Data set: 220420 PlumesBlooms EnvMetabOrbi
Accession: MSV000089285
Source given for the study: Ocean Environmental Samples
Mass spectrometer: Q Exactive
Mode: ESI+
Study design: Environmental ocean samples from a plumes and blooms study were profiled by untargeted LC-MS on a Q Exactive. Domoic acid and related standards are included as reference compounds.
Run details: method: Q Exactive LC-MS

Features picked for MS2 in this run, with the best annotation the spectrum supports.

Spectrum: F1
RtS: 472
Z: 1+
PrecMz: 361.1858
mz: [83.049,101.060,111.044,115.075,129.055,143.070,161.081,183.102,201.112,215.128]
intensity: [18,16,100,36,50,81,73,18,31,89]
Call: Likely formula C17H28O8 ([M+H]+, ion C17H29O8+). Confidence 0.94.
Assigned peaks: 83.049 = C5H7O+; 101.060 = C5H9O2+; 111.044 = C6H7O2+; 115.075 = C6H11O2+; 129.055 = C6H9O3+; 143.070 = C7H11O3+; 161.081 = C7H13O4+; 183.102 = C10H15O3+; 201.112 = C10H17O4+; 215.128 = C11H19O4+

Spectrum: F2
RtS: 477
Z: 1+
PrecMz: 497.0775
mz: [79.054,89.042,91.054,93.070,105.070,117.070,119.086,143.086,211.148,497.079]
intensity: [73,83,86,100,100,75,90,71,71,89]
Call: Precursor ion composition C17H21O17+; no structure assigned.
Assigned peaks: 79.054 = C6H7+; 91.054 = C7H7+; 93.070 = C7H9+; 105.070 = C8H9+; 117.070 = C9H9+; 119.086 = C9H11+; 143.086 = C11H11+; 497.079 = precursor

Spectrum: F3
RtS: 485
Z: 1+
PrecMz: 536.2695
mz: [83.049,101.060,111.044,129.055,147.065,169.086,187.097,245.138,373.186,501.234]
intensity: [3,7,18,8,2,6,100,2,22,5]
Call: Likely formula C24H38O12 ([M+NH4]+, ion C24H42NO12+). Confidence 0.98.
Assigned peaks: 101.060 = C5H9O2+; 111.044 = C6H7O2+; 129.055 = C6H9O3+; 169.086 = C9H13O3+; 187.097 = C9H15O4+; 373.186 = C18H29O8+; 501.234 = C24H37O11+ (loss of H2O + NH3)

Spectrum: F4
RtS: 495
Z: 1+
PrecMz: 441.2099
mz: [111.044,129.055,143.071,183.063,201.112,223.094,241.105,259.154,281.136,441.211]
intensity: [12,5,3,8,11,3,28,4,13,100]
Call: Likely formula C20H34O9 ([M+Na]+, ion C20H34NaO9+). Confidence 0.97.
Assigned peaks: 111.044 = C6H7O2+; 129.055 = C6H9O3+; 143.071 = C7H11O3+; 183.063 = C7H12NaO4+; 201.112 = C10H17O4+; 223.094 = C10H16NaO4+; 241.105 = C10H18NaO5+; 259.154 = C13H23O5+; 281.136 = C13H22NaO5+; 441.211 = precursor

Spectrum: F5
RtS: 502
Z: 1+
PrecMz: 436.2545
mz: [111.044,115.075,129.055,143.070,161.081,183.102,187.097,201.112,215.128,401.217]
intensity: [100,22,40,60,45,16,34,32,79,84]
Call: Likely formula C20H34O9 ([M+NH4]+, ion C20H38NO9+). Confidence 1.00.
Assigned peaks: 111.044 = C6H7O2+; 115.075 = C6H11O2+; 129.055 = C6H9O3+; 143.070 = C7H11O3+; 161.081 = C7H13O4+; 183.102 = C10H15O3+; 187.097 = C9H15O4+; 201.112 = C10H17O4+; 215.128 = C11H19O4+; 401.217 = C20H33O8+ (loss of H2O + NH3)

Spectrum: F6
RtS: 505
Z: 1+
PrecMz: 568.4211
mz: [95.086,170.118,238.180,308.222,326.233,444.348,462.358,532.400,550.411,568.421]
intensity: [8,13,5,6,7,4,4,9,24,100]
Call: The ion is C32H58NO7+. Confidence 0.99.
Assigned peaks: 95.086 = C7H11+; 170.118 = C9H16NO2+; 238.180 = C14H24NO2+; 308.222 = C18H30NO3+; 326.233 = C18H32NO4+; 462.358 = C28H48NO4+; 532.400 = C32H54NO5+ (loss of 2 H2O); 550.411 = C32H56NO6+ (loss of H2O); 568.421 = precursor

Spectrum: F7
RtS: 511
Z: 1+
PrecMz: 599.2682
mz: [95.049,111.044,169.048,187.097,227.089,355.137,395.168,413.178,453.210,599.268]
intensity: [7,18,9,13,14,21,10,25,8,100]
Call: Likely formula C27H44O13 ([M+Na]+, ion C27H44NaO13+). Confidence 0.93.
Assigned peaks: 95.049 = C6H7O+; 111.044 = C6H7O2+; 169.048 = C6H10NaO4+; 187.097 = C9H15O4+; 227.089 = C9H16NaO5+; 355.137 = C15H24NaO8+; 395.168 = C18H28NaO8+; 413.178 = C18H30NaO9+; 453.210 = C21H34NaO9+; 599.268 = precursor

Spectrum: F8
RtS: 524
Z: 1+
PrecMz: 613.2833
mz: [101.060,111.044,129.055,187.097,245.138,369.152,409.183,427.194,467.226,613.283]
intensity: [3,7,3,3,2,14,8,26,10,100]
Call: Likely formula C28H46O13 ([M+Na]+, ion C28H46NaO13+). Another ion of the same compound would help confirm this. Confidence 0.92.
Assigned peaks: 101.060 = C5H9O2+; 111.044 = C6H7O2+; 129.055 = C6H9O3+; 187.097 = C9H15O4+; 245.138 = C12H21O5+; 369.152 = C16H26NaO8+; 409.183 = C19H30NaO8+; 427.194 = C19H32NaO9+; 467.226 = C22H36NaO9+; 613.283 = precursor

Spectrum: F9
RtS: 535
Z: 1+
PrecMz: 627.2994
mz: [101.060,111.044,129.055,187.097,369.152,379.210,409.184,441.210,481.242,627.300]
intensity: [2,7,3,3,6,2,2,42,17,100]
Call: Likely formula C29H48O13 ([M+Na]+, ion C29H48NaO13+). Another ion of the same compound would help confirm this. Confidence 0.92.
Assigned peaks: 101.060 = C5H9O2+; 111.044 = C6H7O2+; 129.055 = C6H9O3+; 187.097 = C9H15O4+; 369.152 = C16H26NaO8+; 409.184 = C19H30NaO8+; 441.210 = C20H34NaO9+; 481.242 = C23H38NaO9+; 627.300 = precursor

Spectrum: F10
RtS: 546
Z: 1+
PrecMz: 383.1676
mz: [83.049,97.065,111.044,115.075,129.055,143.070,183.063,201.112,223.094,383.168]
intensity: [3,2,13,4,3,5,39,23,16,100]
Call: Likely formula C17H28O8 ([M+Na]+, ion C17H28NaO8+). Confidence 0.97.
Assigned peaks: 83.049 = C5H7O+; 97.065 = C6H9O+; 111.044 = C6H7O2+; 115.075 = C6H11O2+; 129.055 = C6H9O3+; 143.070 = C7H11O3+; 183.063 = C7H12NaO4+; 201.112 = C10H17O4+; 223.094 = C10H16NaO4+; 383.168 = precursor

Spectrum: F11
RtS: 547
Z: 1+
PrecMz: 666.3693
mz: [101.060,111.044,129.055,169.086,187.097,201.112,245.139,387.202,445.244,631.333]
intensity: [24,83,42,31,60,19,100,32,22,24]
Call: Likely formula C31H52O14 ([M+NH4]+, ion C31H56NO14+). Confidence 0.94.
Assigned peaks: 101.060 = C5H9O2+; 111.044 = C6H7O2+; 129.055 = C6H9O3+; 169.086 = C9H13O3+; 187.097 = C9H15O4+; 201.112 = C10H17O4+; 245.139 = C12H21O5+; 387.202 = C19H31O8+; 445.244 = C22H37O9+; 631.333 = C31H51O13+ (loss of H2O + NH3)

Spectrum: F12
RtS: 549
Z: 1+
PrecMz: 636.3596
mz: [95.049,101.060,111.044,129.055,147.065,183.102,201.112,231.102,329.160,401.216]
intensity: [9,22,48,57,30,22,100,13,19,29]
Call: Likely formula C30H50O13 ([M+NH4]+, ion C30H54NO13+). Confidence 0.90.
Structure candidates for C30H50O13 [M+NH4]+, most likely first: O=C(O)CCCCC(=O)OCCCCOC(=O)CCCCC(=O)OCCCCOC(=O)CCCCC(=O)OCCCCO (in silico), p=0.19; other, p=0.81
Assigned peaks: 95.049 = C6H7O+; 101.060 = C5H9O2+; 111.044 = C6H7O2+; 129.055 = C6H9O3+; 147.065 = C6H11O4+; 183.102 = C10H15O3+; 201.112 = C10H17O4+; 231.102 = C14H15O3+; 329.160 = C16H25O7+; 401.216 = C20H33O8+

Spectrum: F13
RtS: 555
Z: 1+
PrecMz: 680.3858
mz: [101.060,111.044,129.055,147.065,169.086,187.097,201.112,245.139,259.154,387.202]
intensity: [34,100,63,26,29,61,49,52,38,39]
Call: Likely formula C32H54O14 ([M+NH4]+, ion C32H58NO14+). Confidence 0.95.
Assigned peaks: 101.060 = C5H9O2+; 111.044 = C6H7O2+; 129.055 = C6H9O3+; 147.065 = C6H11O4+; 169.086 = C9H13O3+; 187.097 = C9H15O4+; 201.112 = C10H17O4+; 245.139 = C12H21O5+; 259.154 = C13H23O5+; 387.202 = C19H31O8+

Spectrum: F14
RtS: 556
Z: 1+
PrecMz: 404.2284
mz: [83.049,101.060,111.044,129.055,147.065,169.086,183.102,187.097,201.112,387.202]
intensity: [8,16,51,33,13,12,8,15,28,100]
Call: Likely formula C19H30O8 ([M+NH4]+, ion C19H34NO8+). Confidence 0.98.
Assigned peaks: 83.049 = C5H7O+; 101.060 = C5H9O2+; 111.044 = C6H7O2+; 129.055 = C6H9O3+; 147.065 = C6H11O4+; 169.086 = C9H13O3+; 183.102 = C10H15O3+; 187.097 = C9H15O4+; 201.112 = C10H17O4+; 387.202 = C19H31O8+ (loss of NH3)

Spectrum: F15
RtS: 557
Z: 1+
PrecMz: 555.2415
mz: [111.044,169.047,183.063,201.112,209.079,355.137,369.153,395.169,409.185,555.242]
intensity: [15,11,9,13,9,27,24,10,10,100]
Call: Likely formula C25H40O12 ([M+Na]+, ion C25H40NaO12+). Confidence 0.97.
Assigned peaks: 111.044 = C6H7O2+; 169.047 = C6H10NaO4+; 183.063 = C7H12NaO4+; 201.112 = C10H17O4+; 209.079 = C9H14NaO4+; 355.137 = C15H24NaO8+; 369.153 = C16H26NaO8+; 395.169 = C18H28NaO8+; 409.185 = C19H30NaO8+; 555.242 = precursor

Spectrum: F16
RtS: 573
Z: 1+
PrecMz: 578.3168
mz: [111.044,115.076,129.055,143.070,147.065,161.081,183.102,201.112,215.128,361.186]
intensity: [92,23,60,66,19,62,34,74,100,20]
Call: Likely formula C27H44O12 ([M+NH4]+, ion C27H48NO12+). Likely class: Carboxylic acids and derivatives. Confidence 0.97.
Structure candidates for C27H44O12 [M+NH4]+, most likely first: COC(=O)CCCCC(=O)OCCCCOC(=O)CCCCC(=O)OCCCCOC(=O)CCCCC(=O)O (in silico), p=0.15; other, p=0.85
Assigned peaks: 111.044 = C6H7O2+; 115.076 = C6H11O2+; 129.055 = C6H9O3+; 143.070 = C7H11O3+; 147.065 = C6H11O4+; 161.081 = C7H13O4+; 183.102 = C10H15O3+; 201.112 = C10H17O4+; 215.128 = C11H19O4+; 361.186 = C17H29O8+

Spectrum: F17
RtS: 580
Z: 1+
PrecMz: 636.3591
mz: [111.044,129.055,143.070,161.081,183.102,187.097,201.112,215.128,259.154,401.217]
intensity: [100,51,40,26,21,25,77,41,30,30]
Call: Likely formula C30H50O13 ([M+NH4]+, ion C30H54NO13+). Confidence 0.99.
Assigned peaks: 111.044 = C6H7O2+; 129.055 = C6H9O3+; 143.070 = C7H11O3+; 161.081 = C7H13O4+; 183.102 = C10H15O3+; 187.097 = C9H15O4+; 201.112 = C10H17O4+; 215.128 = C11H19O4+; 259.154 = C13H23O5+; 401.217 = C20H33O8+

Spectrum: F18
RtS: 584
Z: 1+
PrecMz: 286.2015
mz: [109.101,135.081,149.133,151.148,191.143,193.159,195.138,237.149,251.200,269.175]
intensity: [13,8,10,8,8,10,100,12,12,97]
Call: The ion is C15H28NO4+. Confidence 1.00.
Assigned peaks: 109.101 = C8H13+; 135.081 = C9H11O+; 149.133 = C11H17+; 151.148 = C11H19+; 191.143 = C13H19O+ (loss of C2H9NO3); 193.159 = C13H21O+ (loss of C2H7NO3); 195.138 = C12H19O2+ (loss of C3H9NO2); 237.149 = C14H21O3+ (loss of CH7NO); 269.175 = C15H25O4+ (loss of NH3)

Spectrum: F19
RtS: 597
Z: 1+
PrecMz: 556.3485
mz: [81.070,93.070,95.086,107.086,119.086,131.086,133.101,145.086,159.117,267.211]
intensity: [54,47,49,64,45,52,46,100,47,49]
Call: Likely formula C29H46O9 ([M+NH4]+, ion C29H50NO9+). Confidence 0.90.
Assigned peaks: 81.070 = C6H9+; 93.070 = C7H9+; 95.086 = C7H11+; 107.086 = C8H11+; 119.086 = C9H11+; 131.086 = C10H11+; 133.101 = C10H13+; 145.086 = C7H13O3+; 159.117 = C12H15+; 267.211 = C20H27+

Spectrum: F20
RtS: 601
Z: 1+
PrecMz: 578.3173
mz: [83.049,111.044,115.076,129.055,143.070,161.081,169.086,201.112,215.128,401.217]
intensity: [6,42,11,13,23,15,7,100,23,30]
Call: Likely formula C27H44O12 ([M+NH4]+, ion C27H48NO12+). Confidence 0.93.
Structure candidates for C27H44O12 [M+NH4]+, most likely first: COC(=O)CCCCC(=O)OCCCCOC(=O)CCCCC(=O)OCCCCOC(=O)CCCCC(=O)O (in silico), p=0.15; other, p=0.85
Assigned peaks: 83.049 = C5H7O+; 111.044 = C6H7O2+; 115.076 = C6H11O2+; 129.055 = C6H9O3+; 143.070 = C7H11O3+; 161.081 = C7H13O4+; 169.086 = C9H13O3+; 201.112 = C10H17O4+; 215.128 = C11H19O4+; 401.217 = C20H33O8+

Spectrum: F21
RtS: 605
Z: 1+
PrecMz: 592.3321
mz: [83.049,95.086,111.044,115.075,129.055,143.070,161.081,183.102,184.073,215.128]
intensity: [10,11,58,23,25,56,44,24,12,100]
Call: Likely formula C28H46O12 ([M+NH4]+, ion C28H50NO12+). Confidence 0.97.
Assigned peaks: 83.049 = C5H7O+; 95.086 = C7H11+; 111.044 = C6H7O2+; 115.075 = C6H11O2+; 129.055 = C6H9O3+; 143.070 = C7H11O3+; 161.081 = C7H13O4+; 183.102 = C10H15O3+; 184.073 = C9H12O4+•; 215.128 = C11H19O4+

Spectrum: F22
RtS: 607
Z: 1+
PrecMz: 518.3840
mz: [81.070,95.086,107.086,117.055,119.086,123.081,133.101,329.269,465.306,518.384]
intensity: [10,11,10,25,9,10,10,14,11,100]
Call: The ion is C31H52NO5+. Confidence 0.95.
Assigned peaks: 81.070 = C6H9+; 95.086 = C7H11+; 107.086 = C8H11+; 117.055 = C5H9O3+; 119.086 = C9H11+; 123.081 = C8H11O+; 133.101 = C10H13+; 329.269 = C19H37O4+; 518.384 = precursor

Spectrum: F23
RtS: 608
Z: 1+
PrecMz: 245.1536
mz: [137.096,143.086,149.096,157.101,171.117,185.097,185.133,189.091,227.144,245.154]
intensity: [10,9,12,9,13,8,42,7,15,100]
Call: The ion is C16H21O2+. Confidence 1.00.
Assigned peaks: 137.096 = C9H13O+; 143.086 = C11H11+; 149.096 = C10H13O+ (loss of C6H8O); 157.101 = C12H13+ (loss of C4H8O2); 171.117 = C13H15+ (loss of C3H6O2); 185.097 = C13H13O+ (loss of C3H8O); 185.133 = C14H17+ (loss of C2H4O2); 189.091 = C12H13O2+ (loss of C4H8); 227.144 = C16H19O+ (loss of H2O); 245.154 = precursor

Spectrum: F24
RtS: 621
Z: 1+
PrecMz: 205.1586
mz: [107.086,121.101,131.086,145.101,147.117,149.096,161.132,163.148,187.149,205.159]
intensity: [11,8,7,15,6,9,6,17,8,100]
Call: The ion is C14H21O+. Confidence 1.00.
Assigned peaks: 107.086 = C8H11+ (loss of C6H10O); 121.101 = C9H13+ (loss of C5H8O); 131.086 = C10H11+ (loss of C4H10O); 145.101 = C11H13+ (loss of C3H8O); 147.117 = C11H15+ (loss of C3H6O); 149.096 = C10H13O+ (loss of C4H8); 161.132 = C12H17+ (loss of C2H4O); 163.148 = C12H19+ (loss of C2H2O); 187.149 = C14H19+ (loss of H2O); 205.159 = precursor

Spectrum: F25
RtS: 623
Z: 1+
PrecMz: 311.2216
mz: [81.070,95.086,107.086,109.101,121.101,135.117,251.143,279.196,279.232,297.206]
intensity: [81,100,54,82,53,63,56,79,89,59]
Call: The ion is C18H31O4+. Confidence 0.99.
Assigned peaks: 81.070 = C6H9+; 95.086 = C7H11+; 107.086 = C8H11+; 109.101 = C8H13+; 121.101 = C9H13+; 135.117 = C10H15+; 279.196 = C17H27O3+ (loss of CH4O); 297.206 = C17H29O4+ (loss of CH2)

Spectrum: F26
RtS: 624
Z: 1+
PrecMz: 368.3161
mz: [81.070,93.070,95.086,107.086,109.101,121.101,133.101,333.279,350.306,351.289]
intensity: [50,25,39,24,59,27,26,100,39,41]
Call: The ion is C22H42NO3+. Confidence 1.00.
Assigned peaks: 81.070 = C6H9+; 93.070 = C7H9+; 95.086 = C7H11+; 107.086 = C8H11+; 109.101 = C8H13+; 121.101 = C9H13+; 133.101 = C10H13+; 333.279 = C22H37O2+ (loss of H2O + NH3); 350.306 = C22H40NO2+ (loss of H2O); 351.289 = C22H39O3+ (loss of NH3)

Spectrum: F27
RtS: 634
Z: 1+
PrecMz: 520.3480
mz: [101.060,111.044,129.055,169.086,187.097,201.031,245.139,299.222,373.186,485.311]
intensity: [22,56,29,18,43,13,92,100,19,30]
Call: Likely formula C26H46O9 ([M+NH4]+, ion C26H50NO9+). Confidence 0.99.
Assigned peaks: 101.060 = C5H9O2+; 111.044 = C6H7O2+; 129.055 = C6H9O3+; 169.086 = C9H13O3+; 187.097 = C9H15O4+; 245.139 = C12H21O5+; 299.222 = C17H31O4+; 485.311 = C26H45O8+ (loss of H2O + NH3)

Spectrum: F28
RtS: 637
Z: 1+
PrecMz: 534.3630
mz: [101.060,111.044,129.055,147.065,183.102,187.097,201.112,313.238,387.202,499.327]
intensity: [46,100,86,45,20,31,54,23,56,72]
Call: Likely formula C27H48O9 ([M+NH4]+, ion C27H52NO9+). Confidence 0.93.
Assigned peaks: 101.060 = C5H9O2+; 111.044 = C6H7O2+; 129.055 = C6H9O3+; 147.065 = C6H11O4+; 183.102 = C10H15O3+; 187.097 = C9H15O4+; 201.112 = C10H17O4+; 313.238 = C18H33O4+; 499.327 = C27H47O8+ (loss of H2O + NH3)

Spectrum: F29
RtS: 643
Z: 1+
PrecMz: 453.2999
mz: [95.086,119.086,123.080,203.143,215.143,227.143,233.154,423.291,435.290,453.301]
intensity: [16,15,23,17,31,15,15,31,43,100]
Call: The ion is C29H41O4+. Confidence 0.98.
Assigned peaks: 95.086 = C7H11+; 119.086 = C9H11+; 123.080 = C8H11O+; 203.143 = C14H19O+; 215.143 = C15H19O+; 227.143 = C16H19O+; 233.154 = C15H21O2+; 423.291 = C28H39O3+ (loss of CH2O); 435.290 = C29H39O3+ (loss of H2O); 453.301 = precursor

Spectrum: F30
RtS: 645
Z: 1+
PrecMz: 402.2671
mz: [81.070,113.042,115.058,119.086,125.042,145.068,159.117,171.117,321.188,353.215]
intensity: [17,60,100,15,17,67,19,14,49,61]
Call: The ion is C21H40NO4S+. Confidence 0.97.
Assigned peaks: 81.070 = C6H9+; 113.042 = C6H9S+; 115.058 = C6H11S+; 119.086 = C9H11+; 125.042 = C7H9S+; 145.068 = C7H13OS+; 159.117 = C12H15+; 171.117 = C13H15+; 321.188 = C19H29O2S+ (loss of C2H11NO2); 353.215 = C20H33O3S+ (loss of CH7NO)

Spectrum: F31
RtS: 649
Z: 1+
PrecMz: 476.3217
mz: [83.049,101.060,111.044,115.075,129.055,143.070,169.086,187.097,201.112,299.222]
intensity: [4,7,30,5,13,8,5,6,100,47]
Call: Likely formula C24H42O8 ([M+NH4]+, ion C24H46NO8+). Confidence 0.99.
Assigned peaks: 83.049 = C5H7O+; 101.060 = C5H9O2+; 111.044 = C6H7O2+; 115.075 = C6H11O2+; 129.055 = C6H9O3+; 143.070 = C7H11O3+; 169.086 = C9H13O3+; 187.097 = C9H15O4+; 201.112 = C10H17O4+; 299.222 = C17H31O4+

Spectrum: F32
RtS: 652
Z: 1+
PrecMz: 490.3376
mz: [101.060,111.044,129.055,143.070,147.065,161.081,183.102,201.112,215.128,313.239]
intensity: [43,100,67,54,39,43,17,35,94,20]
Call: Likely formula C25H44O8 ([M+NH4]+, ion C25H48NO8+). Confidence 0.96.
Assigned peaks: 101.060 = C5H9O2+; 111.044 = C6H7O2+; 129.055 = C6H9O3+; 143.070 = C7H11O3+; 147.065 = C6H11O4+; 161.081 = C7H13O4+; 183.102 = C10H15O3+; 201.112 = C10H17O4+; 215.128 = C11H19O4+

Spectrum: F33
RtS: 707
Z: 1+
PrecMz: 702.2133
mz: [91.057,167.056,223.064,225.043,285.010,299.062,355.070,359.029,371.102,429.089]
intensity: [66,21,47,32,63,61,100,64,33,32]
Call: Unassigned.

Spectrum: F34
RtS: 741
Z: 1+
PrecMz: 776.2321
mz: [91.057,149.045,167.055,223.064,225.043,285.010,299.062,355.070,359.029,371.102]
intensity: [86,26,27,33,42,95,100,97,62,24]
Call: Unassigned.

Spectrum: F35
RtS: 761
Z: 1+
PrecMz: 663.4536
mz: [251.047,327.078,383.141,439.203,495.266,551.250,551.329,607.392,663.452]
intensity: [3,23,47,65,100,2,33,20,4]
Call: The ion is C42H64O4P+. Confidence 1.00.
Assigned peaks: 327.078 = C18H16O4P+; 383.141 = C22H24O4P+; 439.203 = C26H32O4P+; 495.266 = C30H40O4P+; 551.329 = C34H48O4P+; 607.392 = C38H56O4P+ (loss of C4H8); 663.452 = precursor

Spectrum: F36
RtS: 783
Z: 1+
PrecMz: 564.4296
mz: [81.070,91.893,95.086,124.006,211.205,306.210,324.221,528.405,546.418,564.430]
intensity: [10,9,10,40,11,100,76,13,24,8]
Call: Likely formula C30H61NO6S ([M+H]+, ion C30H62NO6S+). Confidence 0.99.
Structure candidates for C30H61NO6S [M+H]+, most likely first: CCCCCCCCCCCCCC(O)C(=O)NC(CS(=O)(=O)O)C(O)CCCCCCCCCCCC, p=0.13; other, p=0.87
Assigned peaks: 81.070 = C6H9+; 95.086 = C7H11+; 124.006 = C2H6NO3S+; 211.205 = C14H27O+; 306.210 = C15H32NO3S+; 324.221 = C15H34NO4S+; 546.418 = C30H60NO5S+ (loss of H2O); 564.430 = precursor

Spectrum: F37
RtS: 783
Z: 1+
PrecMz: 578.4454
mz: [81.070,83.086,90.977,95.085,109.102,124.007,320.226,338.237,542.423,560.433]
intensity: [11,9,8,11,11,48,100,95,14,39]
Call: Likely formula C31H63NO6S ([M+H]+, ion C31H64NO6S+). Likely class: Fatty Acyls. Confidence 0.97.
Structure candidates for C31H63NO6S [M+H]+, most likely first: CCCCCCCCCCCCCC(O)C(=O)NC(CS(=O)(=O)O)C(O)CCCCCCCCCCCCC, p=0.12; CC(C)CCCCCCCCCCC(O)C(=O)NC(CS(=O)(=O)O)C(O)CCCCCCCCCCC(C)C (in silico), p=0.08; other, p=0.80
Assigned peaks: 81.070 = C6H9+; 83.086 = C6H11+; 95.085 = C7H11+; 109.102 = C8H13+; 124.007 = C2H6NO3S+; 320.226 = C16H34NO3S+; 338.237 = C16H36NO4S+; 542.423 = C31H60NO4S+ (loss of 2 H2O); 560.433 = C31H62NO5S+ (loss of H2O)
